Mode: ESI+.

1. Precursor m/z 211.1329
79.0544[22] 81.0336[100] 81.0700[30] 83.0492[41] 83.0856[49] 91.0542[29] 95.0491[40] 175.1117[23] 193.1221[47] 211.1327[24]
Ion formula C12H19O3+; adduct and structure open. Retention 280 s.
Peak formulas, by exact mass: 211.1327 = C12H19O3+ (precursor); 193.1221 = C12H17O2+ (H2O lost); 175.1117 = C12H15O+ (2 H2O lost); 95.0491 = C6H7O+ (C6H12O2 lost); 91.0542 = C7H7+ (C5H12O3 lost); 83.0856 = C6H11+ (C6H8O3 lost); 83.0492 = C5H7O+ (C7H12O2 lost); 81.0700 = C6H9+ (C6H10O3 lost); 81.0336 = C5H5O+ (C7H14O2 lost); 79.0544 = C6H7+ (C6H12O3 lost)
Structure candidates for C12H18O3 [M+H]+, most likely first: 2-furan-octanoic acid, O=C(O)CCCCCCCc1ccco1: 0.47; something else: 0.53

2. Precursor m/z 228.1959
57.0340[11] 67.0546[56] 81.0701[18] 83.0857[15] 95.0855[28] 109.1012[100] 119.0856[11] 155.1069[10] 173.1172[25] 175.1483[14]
Ion formula C13H26NO2+; adduct and structure open. Retention 284 s.
Peak formulas, by exact mass: 175.1483 = C13H19+ (2 H2O + NH3 lost); 155.1069 = C9H15O2+ (C4H11N lost); 119.0856 = C9H11+ (C4H15NO2 lost); 109.1012 = C8H13+ (C5H13NO2 lost); 95.0855 = C7H11+ (C6H15NO2 lost); 83.0857 = C6H11+ (C7H15NO2 lost); 81.0701 = C6H9+ (C7H17NO2 lost); 67.0546 = C5H7+ (C8H19NO2 lost); 57.0340 = C3H5O+ (C10H21NO lost)

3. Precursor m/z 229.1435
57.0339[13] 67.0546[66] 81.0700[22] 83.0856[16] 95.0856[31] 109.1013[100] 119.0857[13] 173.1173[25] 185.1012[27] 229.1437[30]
Ion C12H21O4+, likely [M+H]+ of C12H20O4; structure open. Retention 284 s.
Peak formulas, by exact mass: 229.1437 = C12H21O4+ (precursor); 173.1173 = C9H17O3+ (C3H4O lost); 119.0857 = C9H11+ (C3H10O4 lost); 109.1013 = C8H13+ (C4H8O4 lost); 95.0856 = C7H11+ (C5H10O4 lost); 83.0856 = C6H11+ (C6H10O4 lost); 81.0700 = C6H9+ (C6H12O4 lost); 67.0546 = C5H7+ (C7H14O4 lost); 57.0339 = C3H5O+ (C9H16O3 lost)

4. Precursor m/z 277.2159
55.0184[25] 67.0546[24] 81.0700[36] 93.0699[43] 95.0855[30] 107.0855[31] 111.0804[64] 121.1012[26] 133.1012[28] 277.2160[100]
Ion formula C18H29O2+; adduct and structure open. Retention 285 s.
Peak formulas, by exact mass: 277.2160 = C18H29O2+ (precursor); 133.1012 = C10H13+ (C8H16O2 lost); 121.1012 = C9H13+ (C9H16O2 lost); 111.0804 = C7H11O+ (C11H18O lost); 107.0855 = C8H11+ (C10H18O2 lost); 95.0855 = C7H11+ (C11H18O2 lost); 93.0699 = C7H9+ (C11H20O2 lost); 81.0700 = C6H9+ (C12H20O2 lost); 67.0546 = C5H7+; 55.0184 = C3H3O+

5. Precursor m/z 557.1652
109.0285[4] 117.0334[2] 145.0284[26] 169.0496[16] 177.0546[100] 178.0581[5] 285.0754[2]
Ion formula C28H29O12+; adduct and structure open. Class: Cinnamic acids and derivatives. Retention 285 s.
Peak formulas, by exact mass: 177.0546 = C10H9O3+; 169.0496 = C8H9O4+; 145.0284 = C9H5O2+; 109.0285 = C6H5O2+

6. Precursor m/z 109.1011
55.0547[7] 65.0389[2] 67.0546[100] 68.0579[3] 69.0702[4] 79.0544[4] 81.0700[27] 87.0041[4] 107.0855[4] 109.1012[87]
Ion formula C8H13+; adduct and structure open. Retention 285 s.
Peak formulas, by exact mass: 109.1012 = C8H13+ (precursor); 81.0700 = C6H9+ (C2H4 lost); 79.0544 = C6H7+ (C2H6 lost); 69.0702 = C5H9+ (C3H4 lost); 67.0546 = C5H7+ (C3H6 lost); 55.0547 = C4H7+ (C4H6 lost)

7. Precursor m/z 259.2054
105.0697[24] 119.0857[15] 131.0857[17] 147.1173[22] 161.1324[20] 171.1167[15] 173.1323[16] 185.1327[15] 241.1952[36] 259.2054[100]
Ion formula C18H27O+; adduct and structure open. Class: Fatty Acyls. Retention 287 s.
Peak formulas, by exact mass: 259.2054 = C18H27O+ (precursor); 241.1952 = C18H25+ (H2O lost); 185.1327 = C14H17+ (C4H10O lost); 173.1323 = C13H17+ (C5H10O lost); 171.1167 = C13H15+ (C5H12O lost); 161.1324 = C12H17+ (C6H10O lost); 147.1173 = C11H15+ (C7H12O lost); 131.0857 = C10H11+ (C8H16O lost); 119.0857 = C9H11+ (C9H16O lost); 105.0697 = C8H9+ (C10H18O lost)

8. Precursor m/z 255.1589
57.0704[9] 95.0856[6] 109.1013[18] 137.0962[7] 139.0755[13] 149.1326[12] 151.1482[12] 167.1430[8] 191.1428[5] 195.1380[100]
Ion C14H23O4+, likely [M+H]+ of C14H22O4; structure open. Retention 287 s.
Peak formulas, by exact mass: 195.1380 = C12H19O2+ (C2H4O2 lost); 191.1428 = C13H19O+ (CH2O2 + H2O lost); 167.1430 = C11H19O+ (C3H4O3 lost); 151.1482 = C11H19+ (C3H4O4 lost); 149.1326 = C11H17+ (C3H6O4 lost); 139.0755 = C8H11O2+ (C6H12O2 lost); 137.0962 = C9H13O+ (C5H10O3 lost); 109.1013 = C8H13+ (C6H10O4 lost); 95.0856 = C7H11+ (C7H12O4 lost); 57.0704 = C4H9+ (C10H14O4 lost)

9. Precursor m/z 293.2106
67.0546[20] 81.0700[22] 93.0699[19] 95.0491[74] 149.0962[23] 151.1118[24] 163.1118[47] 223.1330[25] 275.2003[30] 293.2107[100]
Ion formula C18H29O3+; adduct and structure open. Retention 288 s.
Peak formulas, by exact mass: 293.2107 = C18H29O3+ (precursor); 275.2003 = C18H27O2+ (H2O lost); 223.1330 = C13H19O3+ (C5H10 lost); 163.1118 = C11H15O+ (C7H14O2 lost); 151.1118 = C10H15O+ (C8H14O2 lost); 149.0962 = C10H13O+ (C8H16O2 lost); 95.0491 = C6H7O+ (C12H22O2 lost); 93.0699 = C7H9+; 81.0700 = C6H9+; 67.0546 = C5H7+

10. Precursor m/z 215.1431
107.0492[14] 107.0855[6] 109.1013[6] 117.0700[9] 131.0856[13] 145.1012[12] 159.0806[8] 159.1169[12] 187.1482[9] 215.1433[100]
Ion formula C15H19O+; adduct and structure open. Retention 290 s.
Peak formulas, by exact mass: 215.1433 = C15H19O+ (precursor); 187.1482 = C14H19+ (CO lost); 159.1169 = C12H15+ (C3H4O lost); 159.0806 = C11H11O+ (C4H8 lost); 145.1012 = C11H13+ (C4H6O lost); 131.0856 = C10H11+ (C5H8O lost); 117.0700 = C9H9+ (C6H10O lost); 109.1013 = C8H13+ (C7H6O lost); 107.0855 = C8H11+ (C7H8O lost); 107.0492 = C7H7O+ (C8H12 lost)

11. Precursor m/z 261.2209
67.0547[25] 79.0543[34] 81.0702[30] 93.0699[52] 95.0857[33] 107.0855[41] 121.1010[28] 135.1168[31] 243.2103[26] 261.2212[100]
Ion formula C18H29O+; adduct and structure open. Retention 290 s.
Peak formulas, by exact mass: 261.2212 = C18H29O+ (precursor); 243.2103 = C18H27+ (H2O lost); 135.1168 = C10H15+ (C8H14O lost); 121.1010 = C9H13+ (C9H16O lost); 107.0855 = C8H11+ (C10H18O lost); 95.0857 = C7H11+ (C11H18O lost); 93.0699 = C7H9+ (C11H20O lost); 81.0702 = C6H9+ (C12H20O lost); 79.0543 = C6H7+ (C12H22O lost); 67.0547 = C5H7+ (C13H22O lost)

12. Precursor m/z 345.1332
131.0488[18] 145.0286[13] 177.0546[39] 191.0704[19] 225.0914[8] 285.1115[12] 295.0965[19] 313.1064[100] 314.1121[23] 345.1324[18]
Ion C19H21O6+, likely [M+H]+ of C19H20O6; structure open. Retention 292 s.
Peak formulas, by exact mass: 345.1324 = C19H21O6+ (precursor); 313.1064 = C18H17O5+ (CH4O lost); 295.0965 = C18H15O4+ (CH6O2 lost); 285.1115 = C17H17O4+ (C2H4O2 lost); 225.0914 = C15H13O2+ (C4H8O4 lost); 191.0704 = C11H11O3+ (C8H10O3 lost); 177.0546 = C10H9O3+ (C9H12O3 lost); 145.0286 = C9H5O2+; 131.0488 = C9H7O+

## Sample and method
Source given for the study: C57BL/6N
Acquired on: Q Exactive
Material: rodent bedding
Time: pre sleep deprivation
Extract: methanol-water (1:1)
Latitude and longitude as deposited: 42.06 N, 87.67 W
Method: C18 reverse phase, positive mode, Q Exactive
Title: ONR Primary - Stool
Repository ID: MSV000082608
